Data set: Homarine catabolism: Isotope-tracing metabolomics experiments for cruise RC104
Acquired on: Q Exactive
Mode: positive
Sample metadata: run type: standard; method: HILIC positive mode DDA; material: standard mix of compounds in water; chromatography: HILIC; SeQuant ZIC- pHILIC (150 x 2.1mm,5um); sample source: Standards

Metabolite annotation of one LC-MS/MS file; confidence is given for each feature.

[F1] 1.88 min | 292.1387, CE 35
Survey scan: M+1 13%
87.0446(100%) C4H7O2+ / 173.0809(5%) C8H13O4+ (loss of C4H9NO3) / 85.0290(2%)
ID: Tentative composition C12H22NO7+.

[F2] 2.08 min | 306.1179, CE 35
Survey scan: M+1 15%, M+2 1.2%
85.0289(100%) C4H5O2+ / 103.0393(66%) C4H7O3+ / 204.0865(19%) C8H14NO5+ (loss of C4H6O3) / 102.0553(10%) / 187.0598(9%) C8H11O5+ (loss of C4H9NO3) / 87.0446(8%) C4H7O2+ / 219.2586(3%) / 84.0449(3%) / 205.0707(3%) / 101.0601(2%)
ID: The ion is C12H20NO8+.

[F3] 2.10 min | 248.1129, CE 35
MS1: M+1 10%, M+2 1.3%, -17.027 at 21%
113.0600(100%) C6H9O2+ (loss of C4H9NO4) / 231.0862(58%) C10H15O6+ (loss of NH3) / 85.0654(22%) C5H9O+ (loss of C5H9NO5) / 95.0497(7%) C6H7O+ (loss of C4H11NO5) / 101.0238(7%) C4H5O3+ (loss of C6H13NO3) / 71.0499(5%) C4H7O+ (loss of C6H11NO5) / 131.0703(4%) / 67.0550(3%)
ID: C10H18NO6+; most likely C10H14O6 as [M+NH4]+. No structure assigned.

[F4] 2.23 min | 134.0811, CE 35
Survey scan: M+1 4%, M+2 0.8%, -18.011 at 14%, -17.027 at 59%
85.0289(100%) C4H5O2+ (loss of CH7NO) / 117.0548(21%) C5H9O3+ (loss of NH3) / 86.0969(14%) / 114.9170(12%)
ID: The ion is C5H12NO3+.

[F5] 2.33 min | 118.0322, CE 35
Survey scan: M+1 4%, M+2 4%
90.0377(100%) C3H8NS+ (loss of CO) / 56.0503(21%) C3H6N+ (loss of CH2OS) / 118.0323(14%) C4H8NOS+ precursor / 95.0496(13%) / 100.0220(8%) C4H6NS+ (loss of H2O) / 105.0453(5%) / 73.0114(4%) / 101.0060(3%) / 77.0392(2%) / 90.0013(2%)
ID: The ion is C4H8NOS+. Class: Carboxylic acids and derivatives.

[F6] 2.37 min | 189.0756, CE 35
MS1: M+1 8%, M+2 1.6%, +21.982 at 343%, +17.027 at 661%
87.0446(100%) C4H7O2+ (loss of C4H6O3) / 85.0290(30%) C4H5O2+ (loss of C4H8O3) / 103.0394(4%) / 84.0450(2%)
ID: The ion is C8H13O5+.
Possible structures for C8H12O5 [M+H]+ (probability): 4-(3-oxobutanoyloxy)butanoic acid, CC(=O)CC(=O)OCCCC(=O)O (in silico) 0.07; 2-acetyloxyethyl 3-oxobutanoate, CC(=O)CC(=O)OCCOC(C)=O 0.04; none of these 0.89

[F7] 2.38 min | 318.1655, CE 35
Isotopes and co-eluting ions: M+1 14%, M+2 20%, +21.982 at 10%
58.0659(100%) C3H8N+ / 161.0920(72%) C6H13N2O3+ (loss of C7H11NO3) / 84.0450(31%) C4H6NO+ / 243.1338(28%) C11H19N2O4+ (loss of C2H5NO2) / 318.1657(25%) C13H24N3O6+ precursor / 158.0811(9%) C7H12NO3+ (loss of C6H12N2O3) / 169.0971(5%) C8H13N2O2+ (loss of C5H11NO4) / 197.1286(5%) C10H17N2O2+ (loss of C3H7NO4) / 301.1392(4%) / 198.1123(4%) C10H16NO3+ (loss of C3H8N2O3) / 233.0394(4%) / 147.0027(3%) / 227.1024(3%) / 123.0921(3%)
ID: C13H24N3O6+; most likely C13H23N3O6 as [M+H]+. No structure assigned. Class: Carboxylic acids and derivatives.
Possible structures for C13H23N3O6 [M+H]+ (probability): CCOC(=O)C(N)CCC(=O)NC(CC)C(=O)NCC(=O)O (in silico) 0.17; CCOC(=O)C(N)CCC(=O)N(CC(=O)O)C(=O)C(N)CC (in silico) 0.07; none of these 0.76

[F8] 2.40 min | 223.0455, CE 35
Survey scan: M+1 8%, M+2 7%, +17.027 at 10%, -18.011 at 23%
177.0402(100%) C7H13OS2+ (loss of CH2O2) / 205.0351(66%) C8H13O2S2+ (loss of H2O) / 101.0424(63%) C5H9S+ (loss of C3H6O3S) / 187.0246(16%) C8H11OS2+ (loss of 2 H2O) / 125.0421(16%) C7H9S+ (loss of CH6O3S) / 93.0704(16%) C7H9+ (loss of CH6O3S2) / 223.0457(16%) C8H15O3S2+ precursor / 159.0297(14%) C7H11S2+ (loss of CH2O2 + H2O) / 95.0860(13%) C7H11+ (loss of CH4O3S2) / 81.0705(10%) C6H9+ (loss of C2H6O3S2) / 104.9831(10%) C3H5S2+ (loss of C5H10O3) / 121.0650(9%) C8H9O+ (loss of H6O2S2) / 79.0549(9%) C6H7+ (loss of C2H8O3S2) / 127.0578(6%) C7H11S+ (loss of CH4O3S)
ID: C8H15O3S2+; most likely C8H14O3S2 as [M+H]+. No structure assigned.
Possible structures for C8H14O3S2 [M+H]+ (probability): O=C(O)C(O)CCCC1CCSS1 (in silico) 0.16; 5-(1-oxodithiolan-3-yl)pentanoic acid, O=C(O)CCCCC1CC[S+]([O-])S1 0.07; 2-(dithiolan-4-yl)-2-hydroxypentanoic acid, CCCC(O)(C(=O)O)C1CSSC1 0.03; 5-(2-oxodithiolan-3-yl)pentanoic acid, O=C(O)CCCCC1CCS[S+]1[O-] 0.03; 5-(5-hydroxydithiolan-3-yl)pentanoic acid, O=C(O)CCCCC1CC(O)SS1 0.03; none of these 0.68

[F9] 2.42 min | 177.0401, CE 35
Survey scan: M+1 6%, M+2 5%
101.0424(100%) C5H9S+ (loss of C2H4OS) / 177.0402(53%) C7H13OS2+ precursor / 127.0577(13%) C7H11S+ (loss of H2OS) / 149.0234(12%) / 93.0703(3%) / 115.0580(2%)
ID: The ion is C7H13OS2+. May be an in-source fragment.

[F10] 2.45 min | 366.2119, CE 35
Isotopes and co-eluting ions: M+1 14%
115.0756(100%) C6H11O2+ / 131.0703(95%) C6H11O3+ / 85.0290(81%) C4H5O2+ / 87.0446(81%) C4H7O2+ / 133.0861(30%) C6H13O3+ / 217.1068(30%) C10H17O5+ (loss of C6H15NO3) / 262.1656(10%) C12H24NO5+ (loss of C4H8O3) / 130.0863(9%) / 234.1343(8%) C10H20NO5+ (loss of C6H12O3) / 226.9189(6%) / 183.0734(5%) / 77.0186(5%) / 85.9609(5%) / 96.0684(4%)
ID: The ion is C16H32NO8+.

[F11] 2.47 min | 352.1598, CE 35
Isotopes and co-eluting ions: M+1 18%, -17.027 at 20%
131.0704(100%) C6H11O3+ / 85.0291(73%) C4H5O2+ / 217.9202(33%) / 147.0025(8%) / 74.0276(7%) / 81.0705(7%) C6H9+ / 67.0550(7%) C5H7+ / 67.9727(7%) / 205.2119(6%) / 103.8989(6%) / 52.9847(6%)
ID: The ion is C14H26NO9+. Another ion of the same compound would help confirm this.

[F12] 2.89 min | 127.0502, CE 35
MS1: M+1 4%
127.0503(100%) C5H7N2O2+ precursor / 110.0239(24%) C5H4NO2+ (loss of NH3) / 84.0449(8%) C4H6NO+ (loss of HNCO) / 109.0400(7%) C5H5N2O+ (loss of H2O) / 85.0515(3%) / 82.0292(2%) C4H4NO+ (loss of CH3NO) / 56.0502(1%) C3H6N+ (loss of C2HNO2)
ID: C5H6N2O2, seen as [M+H]+. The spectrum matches Thymine, Cc1c[nH]c(=O)[nH]c1=O (MSI level 2). Compound class: Organoheterocyclic compounds / Diazines.
